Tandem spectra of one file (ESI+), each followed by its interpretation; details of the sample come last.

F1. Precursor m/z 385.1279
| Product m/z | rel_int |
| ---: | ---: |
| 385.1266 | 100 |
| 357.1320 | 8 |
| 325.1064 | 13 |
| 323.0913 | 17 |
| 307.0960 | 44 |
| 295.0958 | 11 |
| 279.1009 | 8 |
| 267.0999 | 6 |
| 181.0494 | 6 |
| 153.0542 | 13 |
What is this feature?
The ion is C21H21O7+. Eluted at 4.3 min.
Fragment ions: m/z 385.1266 precursor; m/z 323.0913 C19H15O5+ (loss of C2H6O2); m/z 307.0960 C19H15O4+ (loss of C2H6O3); m/z 181.0494 C9H9O4+; m/z 153.0542 C8H9O3+

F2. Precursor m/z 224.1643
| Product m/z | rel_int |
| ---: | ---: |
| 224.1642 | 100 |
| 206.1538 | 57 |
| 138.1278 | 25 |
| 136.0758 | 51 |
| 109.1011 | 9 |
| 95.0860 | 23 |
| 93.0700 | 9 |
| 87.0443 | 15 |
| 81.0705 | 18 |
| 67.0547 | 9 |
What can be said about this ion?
The ion is C13H22NO2+. Eluted at 5.6 min.
Fragment ions: m/z 224.1642 precursor; m/z 206.1538 C13H20NO+ (loss of H2O); m/z 138.1278 C9H16N+ (loss of C4H6O2); m/z 136.0758 C8H10NO+ (loss of C5H12O); m/z 109.1011 C8H13+; m/z 95.0860 C7H11+; m/z 93.0700 C7H9+; m/z 87.0443 C4H7O2+; m/z 81.0705 C6H9+; m/z 67.0547 C5H7+

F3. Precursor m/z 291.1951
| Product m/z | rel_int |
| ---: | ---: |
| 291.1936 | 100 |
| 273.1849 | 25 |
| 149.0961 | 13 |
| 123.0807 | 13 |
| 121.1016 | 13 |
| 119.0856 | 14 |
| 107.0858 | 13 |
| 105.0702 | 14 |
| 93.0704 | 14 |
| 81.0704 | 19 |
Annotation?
Level 3: related to the [M+H-H2O]+ ion of 12,15-dihydroxy-7-methyl-8-oxabicyclo[11.3.0]hexadeca-2,10-dien-9-one, CC1CCCC=CC2CC(O)CC2C(O)C=CC(=O)O1, with +C2H4 (+28.0313 Da). That gives C18H27O3+. Treat the relationship as a lead only. Eluted at 4.6 min.
Fragment ions: m/z 291.1936 precursor; m/z 273.1849 C18H25O2+ (loss of H2O); m/z 149.0961 C10H13O+; m/z 123.0807 C8H11O+; m/z 121.1016 C9H13+; m/z 119.0856 C9H11+; m/z 107.0858 C8H11+; m/z 105.0702 C8H9+; m/z 93.0704 C7H9+; m/z 81.0704 C6H9+

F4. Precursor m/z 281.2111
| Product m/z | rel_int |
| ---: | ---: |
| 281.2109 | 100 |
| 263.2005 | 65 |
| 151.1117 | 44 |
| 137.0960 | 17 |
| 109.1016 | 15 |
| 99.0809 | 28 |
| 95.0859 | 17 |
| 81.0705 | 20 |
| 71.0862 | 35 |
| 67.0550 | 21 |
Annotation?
Ion C17H29O3+, likely [M+H]+ of C17H28O3; structure open. Eluted at 5.6 min.
Candidates for C17H28O3 [M+H]+, with the chance of each: 5-Pentyl-2-furanoctanoic acid, CCCCCc1ccc(CCCCCCCC(=O)O)o1 (0.34); something else (0.66)
Fragment ions: m/z 281.2109 precursor; m/z 263.2005 C17H27O2+ (loss of H2O); m/z 151.1117 C10H15O+; m/z 137.0960 C9H13O+; m/z 109.1016 C8H13+; m/z 99.0809 C6H11O+; m/z 95.0859 C7H11+; m/z 81.0705 C6H9+; m/z 71.0862 C5H11+; m/z 67.0550 C5H7+

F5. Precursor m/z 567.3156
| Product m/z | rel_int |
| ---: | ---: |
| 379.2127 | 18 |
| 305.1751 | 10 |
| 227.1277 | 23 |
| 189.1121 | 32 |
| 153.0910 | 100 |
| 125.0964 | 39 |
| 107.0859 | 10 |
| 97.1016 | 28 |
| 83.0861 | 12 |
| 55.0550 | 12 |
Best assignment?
Best ion formula, uncertain: C30H47O10+. Another ion of the same compound would help confirm this. Eluted at 5.6 min.
Fragment ions: m/z 379.2127 C21H31O6+; m/z 305.1751 C18H25O4+; m/z 227.1277 C12H19O4+; m/z 189.1121 C9H17O4+; m/z 153.0910 C9H13O2+; m/z 125.0964 C8H13O+; m/z 107.0859 C8H11+; m/z 97.1016 C7H13+; m/z 83.0861 C6H11+; m/z 55.0550 C4H7+

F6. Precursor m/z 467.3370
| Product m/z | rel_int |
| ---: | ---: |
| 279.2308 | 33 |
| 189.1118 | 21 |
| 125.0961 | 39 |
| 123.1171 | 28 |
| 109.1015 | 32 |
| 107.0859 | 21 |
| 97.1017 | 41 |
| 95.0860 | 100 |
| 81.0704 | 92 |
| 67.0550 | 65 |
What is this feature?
The ion is C27H47O6+. Class: Fatty Acyls. Eluted at 6.4 min.
Fragment ions: m/z 189.1118 C9H17O4+; m/z 125.0961 C8H13O+; m/z 123.1171 C9H15+; m/z 109.1015 C8H13+; m/z 107.0859 C8H11+; m/z 97.1017 C7H13+; m/z 95.0860 C7H11+; m/z 81.0704 C6H9+; m/z 67.0550 C5H7+

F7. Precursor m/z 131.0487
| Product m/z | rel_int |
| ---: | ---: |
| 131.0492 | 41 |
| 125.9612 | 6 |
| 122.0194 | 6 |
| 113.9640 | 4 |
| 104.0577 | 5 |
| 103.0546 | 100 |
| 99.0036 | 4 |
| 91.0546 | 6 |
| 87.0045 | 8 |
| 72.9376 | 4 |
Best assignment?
The ion is C9H7O+. Eluted at 5.0 min.
Candidates for C9H8O2 [M+H-H2O]+, with the chance of each: Cinnamic acid, O=C(O)C=Cc1ccccc1 (0.40); something else (0.60)
Fragment ions: m/z 131.0492 precursor; m/z 103.0546 C8H7+ (loss of CO)

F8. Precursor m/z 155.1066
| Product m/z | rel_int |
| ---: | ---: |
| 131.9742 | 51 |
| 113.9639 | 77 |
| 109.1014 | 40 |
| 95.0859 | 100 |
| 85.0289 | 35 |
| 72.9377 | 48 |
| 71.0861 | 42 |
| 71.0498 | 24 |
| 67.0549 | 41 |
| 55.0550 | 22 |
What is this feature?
The ion is C9H15O2+. Eluted at 3.9 min.
Fragment ions: m/z 109.1014 C8H13+ (loss of CH2O2); m/z 95.0859 C7H11+ (loss of C2H4O2); m/z 85.0289 C4H5O2+ (loss of C5H10); m/z 71.0861 C5H11+ (loss of C4H4O2); m/z 71.0498 C4H7O+ (loss of C5H8O); m/z 67.0549 C5H7+ (loss of C4H8O2); m/z 55.0550 C4H7+

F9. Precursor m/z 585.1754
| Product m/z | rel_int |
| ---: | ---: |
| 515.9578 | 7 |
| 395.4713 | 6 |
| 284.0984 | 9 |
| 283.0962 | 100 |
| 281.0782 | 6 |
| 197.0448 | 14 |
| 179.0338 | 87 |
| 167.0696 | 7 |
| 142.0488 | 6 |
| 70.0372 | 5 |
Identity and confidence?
No confident match or formula. Eluted at 5.1 min.

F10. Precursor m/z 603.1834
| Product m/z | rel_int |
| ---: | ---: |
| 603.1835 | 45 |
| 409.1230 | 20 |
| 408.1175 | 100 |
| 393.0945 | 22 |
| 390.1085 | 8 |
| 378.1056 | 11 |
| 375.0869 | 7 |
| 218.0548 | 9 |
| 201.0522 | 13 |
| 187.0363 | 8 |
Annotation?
Ion C31H32NaO11+, likely [M+Na]+ of C31H32O11; structure open. Eluted at 4.3 min.
Candidates for C31H32O11 [M+Na]+, with the chance of each: COc1cc(C(=O)C(CO)Oc2c(OC)cc(C3Oc4c(OC)cc(C=CC=O)cc4C3CO)cc2OC)ccc1O (in silico) (0.16); something else (0.84)
Fragment ions: m/z 603.1835 precursor; m/z 408.1175 C21H21NaO7+•; m/z 393.0945 C20H18NaO7+; m/z 375.0869 C22H15O6+; m/z 201.0522 C10H10NaO3+; m/z 187.0363 C9H8NaO3+

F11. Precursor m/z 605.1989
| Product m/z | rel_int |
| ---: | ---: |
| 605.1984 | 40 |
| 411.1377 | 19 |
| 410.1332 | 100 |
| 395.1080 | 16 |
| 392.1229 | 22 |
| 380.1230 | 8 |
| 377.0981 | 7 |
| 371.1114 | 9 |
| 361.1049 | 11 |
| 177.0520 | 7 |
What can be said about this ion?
Ion C31H34NaO11+, likely [M+Na]+ of C31H34O11; structure open. Eluted at 4.0 min.
Candidates for C31H34O11 [M+Na]+, with the chance of each: COc1cc(C(=O)C(CO)Oc2c(OC)cc(C3Oc4c(OC)cc(C=CCO)cc4C3CO)cc2OC)ccc1O (in silico) (0.18); something else (0.82)
Fragment ions: m/z 605.1984 precursor; m/z 410.1332 C21H23NaO7+•; m/z 392.1229 C21H21NaO6+•; m/z 371.1114 C18H20NaO7+; m/z 361.1049 C20H18NaO5+; m/z 177.0520 C8H10NaO3+

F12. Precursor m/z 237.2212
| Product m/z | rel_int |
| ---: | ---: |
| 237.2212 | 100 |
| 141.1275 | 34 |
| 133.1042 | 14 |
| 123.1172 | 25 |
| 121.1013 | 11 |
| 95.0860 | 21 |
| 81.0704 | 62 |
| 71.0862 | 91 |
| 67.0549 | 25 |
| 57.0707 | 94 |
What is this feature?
The ion is C16H29O+. Eluted at 7.1 min.
Fragment ions: m/z 237.2212 precursor; m/z 141.1275 C9H17O+ (loss of C7H12); m/z 123.1172 C9H15+; m/z 121.1013 C9H13+; m/z 95.0860 C7H11+; m/z 81.0704 C6H9+; m/z 71.0862 C5H11+; m/z 67.0549 C5H7+; m/z 57.0707 C4H9+

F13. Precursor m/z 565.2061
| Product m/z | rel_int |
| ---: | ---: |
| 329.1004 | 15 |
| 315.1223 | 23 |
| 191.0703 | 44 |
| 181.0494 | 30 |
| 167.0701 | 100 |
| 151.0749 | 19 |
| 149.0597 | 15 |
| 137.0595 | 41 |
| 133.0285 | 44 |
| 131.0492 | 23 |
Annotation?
The ion is C31H33O10+. Eluted at 4.2 min.
Fragment ions: m/z 315.1223 C18H19O5+; m/z 191.0703 C11H11O3+; m/z 181.0494 C9H9O4+; m/z 167.0701 C9H11O3+; m/z 151.0749 C9H11O2+; m/z 149.0597 C9H9O2+; m/z 137.0595 C8H9O2+; m/z 133.0285 C8H5O2+; m/z 131.0492 C9H7O+

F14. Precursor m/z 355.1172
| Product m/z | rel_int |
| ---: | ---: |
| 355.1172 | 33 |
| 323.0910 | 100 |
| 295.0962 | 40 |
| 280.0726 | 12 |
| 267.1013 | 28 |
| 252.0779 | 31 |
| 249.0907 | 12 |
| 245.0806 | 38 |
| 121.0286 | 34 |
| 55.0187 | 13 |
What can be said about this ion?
Ion C20H19O6+, likely [M+H]+ of C20H18O6; structure open. Eluted at 4.1 min.
Candidates for C20H18O6 [M+H]+, with the chance of each: COC1=C(c2ccc(O)cc2)C2(CO2)C(OC)(c2ccc(O)cc2)C1=O (0.08); 3-Hydroxyterphenyllin, COc1cc(-c2ccc(O)cc2)c(OC)c(O)c1-c1ccc(O)c(O)c1 (0.03); something else (0.89)
Fragment ions: m/z 355.1172 precursor; m/z 323.0910 C19H15O5+ (loss of CH4O); m/z 295.0962 C18H15O4+ (loss of C2H4O2); m/z 280.0726 C17H12O4+•; m/z 267.1013 C17H15O3+ (loss of C3H4O3); m/z 252.0779 C16H12O3+•; m/z 249.0907 C17H13O2+; m/z 245.0806 C14H13O4+; m/z 121.0286 C7H5O2+; m/z 55.0187 C3H3O+

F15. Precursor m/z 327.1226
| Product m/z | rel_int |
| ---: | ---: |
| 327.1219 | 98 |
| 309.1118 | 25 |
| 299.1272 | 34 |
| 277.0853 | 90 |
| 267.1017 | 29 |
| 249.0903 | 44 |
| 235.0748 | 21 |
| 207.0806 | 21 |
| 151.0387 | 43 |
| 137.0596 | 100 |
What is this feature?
The ion is C19H19O5+. Eluted at 4.3 min.
Fragment ions: m/z 327.1219 precursor; m/z 309.1118 C19H17O4+ (loss of H2O); m/z 267.1017 C17H15O3+ (loss of C2H4O2); m/z 235.0748 C16H11O2+ (loss of C3H8O3); m/z 207.0806 C15H11O+; m/z 151.0387 C8H7O3+; m/z 137.0596 C8H9O2+

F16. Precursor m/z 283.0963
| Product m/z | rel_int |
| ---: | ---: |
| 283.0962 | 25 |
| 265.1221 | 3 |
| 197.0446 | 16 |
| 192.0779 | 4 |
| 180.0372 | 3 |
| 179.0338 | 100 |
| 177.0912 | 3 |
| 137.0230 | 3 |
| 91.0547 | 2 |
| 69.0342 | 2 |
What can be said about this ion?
Ion C17H15O4+, likely [M+H]+ of C17H14O4; structure open. Eluted at 5.2 min.
Fragment ions: m/z 283.0962 precursor; m/z 179.0338 C9H7O4+

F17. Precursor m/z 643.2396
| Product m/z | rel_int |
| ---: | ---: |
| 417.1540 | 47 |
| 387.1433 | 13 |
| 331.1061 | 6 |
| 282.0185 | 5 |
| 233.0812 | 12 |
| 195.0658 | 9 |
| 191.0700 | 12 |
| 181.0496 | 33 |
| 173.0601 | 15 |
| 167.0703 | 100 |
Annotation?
Ion C33H39O13+, likely [M+H]+ of C33H38O13; structure open. Class: Furanoid lignans. Eluted at 4.2 min.
Fragment ions: m/z 417.1540 C22H25O8+; m/z 387.1433 C21H23O7+; m/z 233.0812 C13H13O4+; m/z 195.0658 C10H11O4+; m/z 191.0700 C11H11O3+; m/z 181.0496 C9H9O4+; m/z 173.0601 C11H9O2+; m/z 167.0703 C9H11O3+

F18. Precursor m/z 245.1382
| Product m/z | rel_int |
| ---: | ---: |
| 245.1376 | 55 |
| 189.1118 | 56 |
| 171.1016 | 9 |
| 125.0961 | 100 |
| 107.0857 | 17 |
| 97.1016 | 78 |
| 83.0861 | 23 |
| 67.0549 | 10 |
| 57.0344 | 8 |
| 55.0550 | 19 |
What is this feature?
The ion is C12H21O5+. Eluted at 8.4 min.
Fragment ions: m/z 245.1376 precursor; m/z 189.1118 C9H17O4+ (loss of C3H4O); m/z 171.1016 C9H15O3+ (loss of C3H6O2); m/z 125.0961 C8H13O+; m/z 107.0857 C8H11+; m/z 97.1016 C7H13+; m/z 83.0861 C6H11+; m/z 67.0549 C5H7+; m/z 57.0344 C3H5O+; m/z 55.0550 C4H7+

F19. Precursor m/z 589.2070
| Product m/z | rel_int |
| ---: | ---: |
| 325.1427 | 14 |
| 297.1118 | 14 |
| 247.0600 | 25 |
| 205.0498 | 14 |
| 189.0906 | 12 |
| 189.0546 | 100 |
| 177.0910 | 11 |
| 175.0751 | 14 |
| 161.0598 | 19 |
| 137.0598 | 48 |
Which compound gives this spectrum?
No annotation. Eluted at 5.6 min.

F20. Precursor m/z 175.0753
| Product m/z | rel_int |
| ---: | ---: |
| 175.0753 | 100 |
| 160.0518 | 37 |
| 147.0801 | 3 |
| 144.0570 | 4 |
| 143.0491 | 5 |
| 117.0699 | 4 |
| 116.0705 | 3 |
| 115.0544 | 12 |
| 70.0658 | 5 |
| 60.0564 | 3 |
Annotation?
The ion is best explained as C11H11O2+. Eluted at 3.9 min.
Fragment ions: m/z 175.0753 precursor; m/z 160.0518 C10H8O2+•; m/z 147.0801 C10H11O+ (loss of CO); m/z 144.0570 C10H8O+•; m/z 143.0491 C10H7O+ (loss of CH4O); m/z 117.0699 C9H9+ (loss of C2H2O2); m/z 115.0544 C9H7+ (loss of C2H4O2)

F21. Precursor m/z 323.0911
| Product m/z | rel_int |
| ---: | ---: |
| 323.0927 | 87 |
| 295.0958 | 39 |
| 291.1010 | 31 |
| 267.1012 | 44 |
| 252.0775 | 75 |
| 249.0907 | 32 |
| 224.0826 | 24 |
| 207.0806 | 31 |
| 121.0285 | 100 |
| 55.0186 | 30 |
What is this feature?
The ion is C19H15O5+. Eluted at 4.1 min.
Fragment ions: m/z 323.0927 precursor; m/z 267.1012 C17H15O3+ (loss of C2O2); m/z 252.0775 C16H12O3+•; m/z 249.0907 C17H13O2+ (loss of C2H2O3); m/z 224.0826 C15H12O2+•; m/z 207.0806 C15H11O+; m/z 121.0285 C7H5O2+; m/z 55.0186 C3H3O+

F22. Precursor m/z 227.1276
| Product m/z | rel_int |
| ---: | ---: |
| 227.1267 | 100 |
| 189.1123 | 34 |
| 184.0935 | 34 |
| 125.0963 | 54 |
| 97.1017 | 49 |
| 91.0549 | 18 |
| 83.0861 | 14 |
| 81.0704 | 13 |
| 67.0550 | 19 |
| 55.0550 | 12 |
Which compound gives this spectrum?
The ion is C12H19O4+. Eluted at 6.0 min.
Fragment ions: m/z 227.1267 precursor; m/z 189.1123 C9H17O4+ (loss of C3H2); m/z 125.0963 C8H13O+; m/z 97.1017 C7H13+; m/z 91.0549 C7H7+; m/z 83.0861 C6H11+; m/z 81.0704 C6H9+; m/z 67.0550 C5H7+; m/z 55.0550 C4H7+

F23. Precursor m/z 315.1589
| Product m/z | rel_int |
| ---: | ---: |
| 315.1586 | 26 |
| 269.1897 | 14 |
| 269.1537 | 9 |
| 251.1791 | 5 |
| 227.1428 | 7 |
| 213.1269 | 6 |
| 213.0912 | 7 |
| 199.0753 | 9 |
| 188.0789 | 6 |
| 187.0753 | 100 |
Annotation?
The ion is C19H23O4+. Eluted at 4.7 min.
Fragment ions: m/z 315.1586 precursor; m/z 269.1537 C18H21O2+ (loss of CH2O2); m/z 227.1428 C16H19O+ (loss of C3H4O3); m/z 213.1269 C15H17O+; m/z 213.0912 C14H13O2+; m/z 199.0753 C13H11O2+; m/z 187.0753 C12H11O2+

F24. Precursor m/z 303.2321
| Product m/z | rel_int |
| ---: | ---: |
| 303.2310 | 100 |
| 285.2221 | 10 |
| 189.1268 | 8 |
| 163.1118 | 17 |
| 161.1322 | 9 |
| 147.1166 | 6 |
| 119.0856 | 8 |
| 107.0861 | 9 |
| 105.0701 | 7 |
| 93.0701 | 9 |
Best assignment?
The ion is C20H31O2+. Eluted at 6.0 min.
Fragment ions: m/z 303.2310 precursor; m/z 285.2221 C20H29O+ (loss of H2O); m/z 189.1268 C13H17O+; m/z 163.1118 C11H15O+; m/z 161.1322 C12H17+; m/z 147.1166 C11H15+; m/z 119.0856 C9H11+; m/z 107.0861 C8H11+; m/z 105.0701 C8H9+; m/z 93.0701 C7H9+

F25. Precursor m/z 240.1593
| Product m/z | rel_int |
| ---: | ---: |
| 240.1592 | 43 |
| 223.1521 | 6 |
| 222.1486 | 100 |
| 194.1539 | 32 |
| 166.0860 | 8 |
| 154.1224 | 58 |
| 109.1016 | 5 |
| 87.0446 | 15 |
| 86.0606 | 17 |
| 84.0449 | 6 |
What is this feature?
Ion C13H22NO3+, likely [M+H]+ of C13H21NO3; structure open. Eluted at 4.5 min.
Fragment ions: m/z 240.1592 precursor; m/z 222.1486 C13H20NO2+ (loss of H2O); m/z 194.1539 C12H20NO+ (loss of CH2O2); m/z 166.0860 C9H12NO2+ (loss of C4H10O); m/z 154.1224 C9H16NO+ (loss of C4H6O2); m/z 109.1016 C8H13+; m/z 87.0446 C4H7O2+; m/z 86.0606 C4H8NO+; m/z 84.0449 C4H6NO+

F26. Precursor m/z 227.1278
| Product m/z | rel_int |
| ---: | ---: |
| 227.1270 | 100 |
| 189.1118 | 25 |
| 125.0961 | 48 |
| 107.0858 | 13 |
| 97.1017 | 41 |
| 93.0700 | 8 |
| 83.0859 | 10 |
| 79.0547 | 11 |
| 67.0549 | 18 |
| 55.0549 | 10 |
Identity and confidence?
The ion is C12H19O4+. Eluted at 5.4 min.
Fragment ions: m/z 227.1270 precursor; m/z 189.1118 C9H17O4+ (loss of C3H2); m/z 125.0961 C8H13O+; m/z 107.0858 C8H11+; m/z 97.1017 C7H13+; m/z 93.0700 C7H9+; m/z 83.0859 C6H11+; m/z 79.0547 C6H7+; m/z 67.0549 C5H7+; m/z 55.0549 C4H7+

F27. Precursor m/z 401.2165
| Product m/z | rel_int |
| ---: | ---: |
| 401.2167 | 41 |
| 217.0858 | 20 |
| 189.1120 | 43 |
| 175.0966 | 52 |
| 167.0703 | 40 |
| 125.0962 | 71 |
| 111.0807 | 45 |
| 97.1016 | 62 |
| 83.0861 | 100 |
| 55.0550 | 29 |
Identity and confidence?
Best ion formula, uncertain: C20H33O8+. Eluted at 4.3 min.
Fragment ions: m/z 401.2167 precursor; m/z 217.0858 C13H13O3+; m/z 189.1120 C9H17O4+; m/z 175.0966 C8H15O4+; m/z 167.0703 C9H11O3+; m/z 125.0962 C8H13O+; m/z 111.0807 C7H11O+; m/z 97.1016 C7H13+; m/z 83.0861 C6H11+; m/z 55.0550 C4H7+

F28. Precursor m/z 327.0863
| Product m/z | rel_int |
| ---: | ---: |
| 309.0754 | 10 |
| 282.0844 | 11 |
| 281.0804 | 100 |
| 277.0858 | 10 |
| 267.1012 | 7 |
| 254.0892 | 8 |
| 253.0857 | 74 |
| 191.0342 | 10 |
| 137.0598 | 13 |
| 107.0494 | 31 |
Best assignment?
Ion C18H15O6+, likely [M+H]+ of C18H14O6; structure open. Eluted at 4.5 min.
Fragment ions: m/z 309.0754 C18H13O5+ (loss of H2O); m/z 281.0804 C17H13O4+ (loss of CH2O2); m/z 253.0857 C16H13O3+ (loss of C2H2O3); m/z 191.0342 C10H7O4+; m/z 137.0598 C8H9O2+; m/z 107.0494 C7H7O+

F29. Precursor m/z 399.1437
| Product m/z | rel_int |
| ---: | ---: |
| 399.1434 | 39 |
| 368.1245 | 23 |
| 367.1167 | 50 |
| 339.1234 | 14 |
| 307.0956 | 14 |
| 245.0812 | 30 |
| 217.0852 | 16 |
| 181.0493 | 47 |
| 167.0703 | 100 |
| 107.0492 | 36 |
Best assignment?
The ion is C22H23O7+. Eluted at 4.0 min.
Candidates, with the chance of each: COc1cc(C=C2C(=O)OCC2Cc2cc(OC)c(O)c(OC)c2)cc(OC)c1O as [M+H-H2O]+ (in silico) (0.08); Ciwujiatone, COc1cc(C(=O)C2COC(c3cc(OC)c(O)c(OC)c3)C2CO)cc(OC)c1O as [M+H-2H2O]+ (0.07); something else (0.85)
Fragment ions: m/z 399.1434 precursor; m/z 339.1234 C20H19O5+ (loss of C2H4O2); m/z 245.0812 C14H13O4+; m/z 181.0493 C9H9O4+; m/z 167.0703 C9H11O3+; m/z 107.0492 C7H7O+

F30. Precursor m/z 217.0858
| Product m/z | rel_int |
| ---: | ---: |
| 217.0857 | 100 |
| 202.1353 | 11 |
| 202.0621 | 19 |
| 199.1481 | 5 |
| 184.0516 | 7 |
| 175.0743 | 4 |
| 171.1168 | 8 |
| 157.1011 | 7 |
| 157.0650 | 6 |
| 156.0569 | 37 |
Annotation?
The ion is C13H13O3+. Eluted at 3.9 min.
Fragment ions: m/z 217.0857 precursor; m/z 202.0621 C12H10O3+•; m/z 184.0516 C12H8O2+•; m/z 157.0650 C11H9O+ (loss of C2H4O2); m/z 156.0569 C11H8O+•

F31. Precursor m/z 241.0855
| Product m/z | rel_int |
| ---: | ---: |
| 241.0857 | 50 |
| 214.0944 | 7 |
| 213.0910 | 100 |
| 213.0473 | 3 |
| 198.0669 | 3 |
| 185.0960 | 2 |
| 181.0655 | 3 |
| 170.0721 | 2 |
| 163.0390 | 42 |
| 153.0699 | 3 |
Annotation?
The ion is C15H13O3+. Eluted at 4.1 min.
Candidates, with the chance of each: 6-methoxy-3-phenyl-3H-1-benzofuran-2-one, COc1ccc2c(c1)OC(=O)C2c1ccccc1 as [M+H]+ (0.10); 6-methoxy-2-phenyl-1-benzofuran-3-one, COc1ccc2c(c1)OC(c1ccccc1)C2=O as [M+H]+ (0.07); 2-hydroxy-1-(2-hydroxy-4-methoxyphenyl)-2-phenylethanone, COc1ccc(C(=O)C(O)c2ccccc2)c(O)c1 as [M+H-H2O]+ (0.04); 5-methoxy-3-phenyl-3H-1-benzofuran-2-one, COc1ccc2c(c1)C(c1ccccc1)C(=O)O2 as [M+H]+ (0.03); something else (0.76)
Fragment ions: m/z 241.0857 precursor; m/z 213.0910 C14H13O2+ (loss of CO); m/z 163.0390 C9H7O3+ (loss of C6H6)

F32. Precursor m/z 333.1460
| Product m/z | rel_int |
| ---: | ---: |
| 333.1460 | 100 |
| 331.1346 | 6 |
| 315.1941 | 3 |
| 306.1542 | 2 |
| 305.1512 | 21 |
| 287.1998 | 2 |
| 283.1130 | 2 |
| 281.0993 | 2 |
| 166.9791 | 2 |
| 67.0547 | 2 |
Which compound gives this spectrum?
The ion is C20H22NaO3+. Another ion of the same compound would help confirm this. Eluted at 6.3 min.
Fragment ions: m/z 333.1460 precursor; m/z 305.1512 C19H22NaO2+ (loss of CO); m/z 67.0547 C5H7+

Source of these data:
Instrument: Q Exactive
Method: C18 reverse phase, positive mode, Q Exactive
Run type: blank
Data set: ONR Primary - Stool and Plasma
MassIVE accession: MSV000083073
